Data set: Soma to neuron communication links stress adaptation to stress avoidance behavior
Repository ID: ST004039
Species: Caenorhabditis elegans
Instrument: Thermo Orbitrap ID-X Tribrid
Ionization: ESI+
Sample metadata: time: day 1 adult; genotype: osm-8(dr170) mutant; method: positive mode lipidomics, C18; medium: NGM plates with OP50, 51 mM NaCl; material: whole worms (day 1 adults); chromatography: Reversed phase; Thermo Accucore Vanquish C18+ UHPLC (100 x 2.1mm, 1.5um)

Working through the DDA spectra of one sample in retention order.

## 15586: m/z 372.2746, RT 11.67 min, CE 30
Mz=88.112 | ab=999 | id=C5H14N+
Mz=102.127 | ab=252 | id=C6H16N+
Mz=121.100 | ab=249 | id=C9H13+
Mz=253.864 | ab=267
Identity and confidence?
Composition C20H38NO5+; not identified further. Confidence 0.94.

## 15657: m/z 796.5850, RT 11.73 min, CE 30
Mz=86.096 | ab=31
Mz=184.073 | ab=999 | id=C5H15NO4P+
Which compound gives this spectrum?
Tentative composition C45H83NO8P+.

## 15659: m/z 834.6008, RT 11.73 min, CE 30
Mz=125.000 | ab=21
Mz=184.073 | ab=999 | id=C5H15NO4P+
What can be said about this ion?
[M+H]+ of PC 40:6, C48H84NO8P. Confidence 0.98.
